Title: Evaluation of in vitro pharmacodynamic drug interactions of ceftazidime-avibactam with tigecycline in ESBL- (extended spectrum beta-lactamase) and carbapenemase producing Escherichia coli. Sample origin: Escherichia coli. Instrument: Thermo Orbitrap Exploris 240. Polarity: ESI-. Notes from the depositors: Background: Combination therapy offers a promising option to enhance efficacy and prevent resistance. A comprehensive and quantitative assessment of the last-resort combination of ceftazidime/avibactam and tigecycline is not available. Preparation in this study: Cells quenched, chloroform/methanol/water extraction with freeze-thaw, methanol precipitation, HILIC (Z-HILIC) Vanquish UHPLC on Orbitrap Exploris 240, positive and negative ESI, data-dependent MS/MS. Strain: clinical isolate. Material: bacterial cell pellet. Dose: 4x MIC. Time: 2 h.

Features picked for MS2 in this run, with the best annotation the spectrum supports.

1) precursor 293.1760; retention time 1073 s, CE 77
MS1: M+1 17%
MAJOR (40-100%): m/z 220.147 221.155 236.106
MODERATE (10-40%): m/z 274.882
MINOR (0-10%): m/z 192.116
Formula only (level 4): ion C17H25O4-; adduct uncertain.
Annotated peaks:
- 236.106 C13H16O4-•
- 221.155 C14H21O2-
- 220.147 C14H20O2-•

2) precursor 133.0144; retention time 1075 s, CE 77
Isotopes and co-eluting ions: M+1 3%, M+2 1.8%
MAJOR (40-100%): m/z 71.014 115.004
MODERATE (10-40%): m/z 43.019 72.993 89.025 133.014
Neutral formula C4H6O5 ([M-H]-); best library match Malic acid, SMILES O=C(O)CC(O)C(=O)O.
Annotated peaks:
- 133.014 C4H5O5- (precursor)
- 115.004 C4H3O4-
- 89.025 C3H5O3-
- 72.993 C2HO3-
- 71.014 C3H3O2-
- 43.019 C2H3O-

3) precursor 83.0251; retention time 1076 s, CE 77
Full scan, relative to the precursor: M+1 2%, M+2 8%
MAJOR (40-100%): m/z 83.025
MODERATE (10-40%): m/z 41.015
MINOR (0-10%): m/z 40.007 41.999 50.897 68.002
Ion C3H3N2O-, likely [M-H]- of C3H4N2O; structure open. Confidence 0.98.
Annotated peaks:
- 83.025 C3H3N2O- (precursor)
- 68.002 C2N2O-•
- 41.999 CNO-
Possible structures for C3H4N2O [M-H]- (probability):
- N-cyanoacetamide, CC(=O)NC#N, p=0.43
- not listed, p=0.57

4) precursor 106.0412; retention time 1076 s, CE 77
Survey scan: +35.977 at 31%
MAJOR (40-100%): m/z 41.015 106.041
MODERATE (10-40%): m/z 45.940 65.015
Ion C5H4N3-, likely [M-H]- of C5H5N3; structure open. Confidence 0.90.
Annotated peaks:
- 106.041 C5H4N3- (precursor)
- 65.015 C3HN2-

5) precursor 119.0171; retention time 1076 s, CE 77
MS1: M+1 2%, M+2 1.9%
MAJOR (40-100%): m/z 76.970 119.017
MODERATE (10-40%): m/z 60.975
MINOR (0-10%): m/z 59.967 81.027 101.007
Ion formula probably C4H7O2S-. Confidence 0.51.
Annotated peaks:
- 119.017 C4H7O2S- (precursor)
- 101.007 C4H5OS-
- 76.970 CHO2S-
- 60.975 CHOS-

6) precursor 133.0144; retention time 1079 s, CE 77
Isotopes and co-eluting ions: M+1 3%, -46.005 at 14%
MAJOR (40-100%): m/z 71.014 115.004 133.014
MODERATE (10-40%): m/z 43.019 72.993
Composition C4H5O5-; not identified further. Confidence 1.00.
Annotated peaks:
- 133.014 C4H5O5- (precursor)
- 115.004 C4H3O4-
- 72.993 C2HO3-
- 71.014 C3H3O2-
- 43.019 C2H3O-

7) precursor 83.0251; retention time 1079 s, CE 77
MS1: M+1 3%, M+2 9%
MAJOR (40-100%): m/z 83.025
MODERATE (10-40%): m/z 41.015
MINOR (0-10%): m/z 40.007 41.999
Ion C3H3N2O-, likely [M-H]- of C3H4N2O; structure open. Confidence 0.98.
Annotated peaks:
- 83.025 C3H3N2O- (precursor)
- 41.999 CNO-
Possible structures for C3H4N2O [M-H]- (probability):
- N-cyanoacetamide, CC(=O)NC#N, p=0.32
- not listed, p=0.68

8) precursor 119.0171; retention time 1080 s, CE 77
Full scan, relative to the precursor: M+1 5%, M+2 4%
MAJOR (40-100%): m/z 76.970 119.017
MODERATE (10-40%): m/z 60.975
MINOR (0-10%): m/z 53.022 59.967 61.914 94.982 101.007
Ion formula probably C4H7O2S-. Likely class: Sulfonyls. Confidence 0.51.
Annotated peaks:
- 119.017 C4H7O2S- (precursor)
- 101.007 C4H5OS-
- 76.970 CHO2S-
- 60.975 CHOS-

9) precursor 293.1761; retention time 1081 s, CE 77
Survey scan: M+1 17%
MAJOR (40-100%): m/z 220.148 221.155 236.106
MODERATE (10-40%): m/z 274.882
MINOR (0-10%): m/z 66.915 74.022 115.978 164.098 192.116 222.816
The ion is best explained as C17H25O4-.
Annotated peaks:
- 236.106 C13H16O4-•
- 221.155 C14H21O2-
- 220.148 C14H20O2-•

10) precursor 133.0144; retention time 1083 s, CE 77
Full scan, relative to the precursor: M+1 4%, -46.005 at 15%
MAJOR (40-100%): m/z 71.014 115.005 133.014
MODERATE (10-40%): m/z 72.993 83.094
Composition C4H5O5-; not identified further. Confidence 1.00.
Annotated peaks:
- 133.014 C4H5O5- (precursor)
- 115.005 C4H3O4-
- 72.993 C2HO3-
- 71.014 C3H3O2-

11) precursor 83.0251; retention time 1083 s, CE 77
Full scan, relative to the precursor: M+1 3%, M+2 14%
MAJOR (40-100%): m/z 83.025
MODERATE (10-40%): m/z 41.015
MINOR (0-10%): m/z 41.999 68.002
Ion C3H3N2O-, likely [M-H]- of C3H4N2O; structure open. Confidence 0.99.
Annotated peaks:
- 83.025 C3H3N2O- (precursor)
- 68.002 C2N2O-•
- 41.999 CNO-
Possible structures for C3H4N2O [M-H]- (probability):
- N-cyanoacetamide, CC(=O)NC#N, p=0.37
- not listed, p=0.63

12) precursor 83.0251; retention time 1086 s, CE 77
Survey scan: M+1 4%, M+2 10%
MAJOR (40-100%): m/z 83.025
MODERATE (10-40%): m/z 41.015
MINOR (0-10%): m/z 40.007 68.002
Ion C3H3N2O-, likely [M-H]- of C3H4N2O; structure open. Confidence 0.99.
Annotated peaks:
- 83.025 C3H3N2O- (precursor)
- 68.002 C2N2O-•
Possible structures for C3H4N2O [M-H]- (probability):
- N-cyanoacetamide, CC(=O)NC#N, p=0.43
- not listed, p=0.57

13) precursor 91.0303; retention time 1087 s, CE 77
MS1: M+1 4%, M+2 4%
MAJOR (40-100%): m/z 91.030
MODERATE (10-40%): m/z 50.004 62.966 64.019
Ion C5H3N2-, likely [M-H]- of C5H4N2; structure open. Confidence 0.98.
Annotated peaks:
- 91.030 C5H3N2- (precursor)
- 64.019 C4H2N-
- 50.004 C3N-
Possible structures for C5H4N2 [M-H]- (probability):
- Pyrrole-2-carbonitrile, N#Cc1ccc[nH]1, p=0.11
- pent-2-enedinitrile, N#CC=CCC#N, p=0.06
- 1H-pyrrole-3-carbonitrile, N#Cc1cc[nH]c1, p=0.04
- not listed, p=0.79

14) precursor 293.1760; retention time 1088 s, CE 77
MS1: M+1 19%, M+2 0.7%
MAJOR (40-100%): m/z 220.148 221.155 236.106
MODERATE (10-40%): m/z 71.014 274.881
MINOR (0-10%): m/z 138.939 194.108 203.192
The ion is best explained as C17H25O4-.
Annotated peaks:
- 236.106 C13H16O4-•
- 221.155 C14H21O2-
- 220.148 C14H20O2-•
- 71.014 C3H3O2-

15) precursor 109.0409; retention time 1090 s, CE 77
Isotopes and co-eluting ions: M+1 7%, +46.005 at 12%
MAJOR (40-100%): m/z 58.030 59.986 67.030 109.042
Ion C5H5N2O-, likely [M-H]- of C5H6N2O; structure open. Confidence 0.98.
Annotated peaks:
- 109.042 C5H5N2O- (precursor)
- 67.030 C3H3N2-
Possible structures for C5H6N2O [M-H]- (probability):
- 1-Acetylimidazole, CC(=O)n1ccnc1, p=0.39
- 1-imidazol-1-ylethenol, C=C(O)n1ccnc1, p=0.05
- 1-(1H-imidazol-2-yl)ethenol, C=C(O)c1ncc[nH]1, p=0.04
- not listed, p=0.52

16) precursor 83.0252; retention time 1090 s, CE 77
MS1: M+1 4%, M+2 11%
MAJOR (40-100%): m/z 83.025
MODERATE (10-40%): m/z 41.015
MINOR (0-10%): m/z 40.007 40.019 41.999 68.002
Ion C3H3N2O-, likely [M-H]- of C3H4N2O; structure open. Confidence 0.98.
Annotated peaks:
- 83.025 C3H3N2O- (precursor)
- 68.002 C2N2O-•
- 41.999 CNO-
- 40.019 C2H2N-
Possible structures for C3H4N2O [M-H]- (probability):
- N-cyanoacetamide, CC(=O)NC#N, p=0.31
- not listed, p=0.69

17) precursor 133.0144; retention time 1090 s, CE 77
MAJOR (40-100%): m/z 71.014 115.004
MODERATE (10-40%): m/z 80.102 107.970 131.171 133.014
Composition C4H5O5-; not identified further. Confidence 1.00.
Annotated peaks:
- 133.014 C4H5O5- (precursor)
- 115.004 C4H3O4-
- 71.014 C3H3O2-

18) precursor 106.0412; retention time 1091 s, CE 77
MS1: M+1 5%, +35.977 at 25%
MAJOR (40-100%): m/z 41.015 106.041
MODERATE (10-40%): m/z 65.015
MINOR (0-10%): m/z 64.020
Ion C5H4N3-, likely [M-H]- of C5H5N3; structure open. Confidence 0.90.
Annotated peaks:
- 106.041 C5H4N3- (precursor)
- 65.015 C3HN2-
- 64.020 C4H2N-
Possible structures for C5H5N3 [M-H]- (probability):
- 5-ethynyl-1H-imidazol-2-amine, C#Cc1cnc(N)[nH]1, p=0.10
- CC(CC#N)=NC#N (in silico), p=0.04
- not listed, p=0.86

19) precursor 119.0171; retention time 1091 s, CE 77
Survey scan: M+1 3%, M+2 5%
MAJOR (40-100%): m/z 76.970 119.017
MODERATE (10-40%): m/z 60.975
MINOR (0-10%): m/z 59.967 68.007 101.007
Ion formula probably C4H7O2S-. Confidence 0.51.
Annotated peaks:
- 119.017 C4H7O2S- (precursor)
- 101.007 C4H5OS-
- 76.970 CHO2S-
- 60.975 CHOS-

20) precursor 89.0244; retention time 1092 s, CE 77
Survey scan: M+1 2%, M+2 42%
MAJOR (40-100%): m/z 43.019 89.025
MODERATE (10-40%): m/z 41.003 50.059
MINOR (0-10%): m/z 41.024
Composition C3H5O3-; not identified further. Confidence 1.00.
Annotated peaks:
- 89.025 C3H5O3- (precursor)
- 43.019 C2H3O-
- 41.003 C2HO-
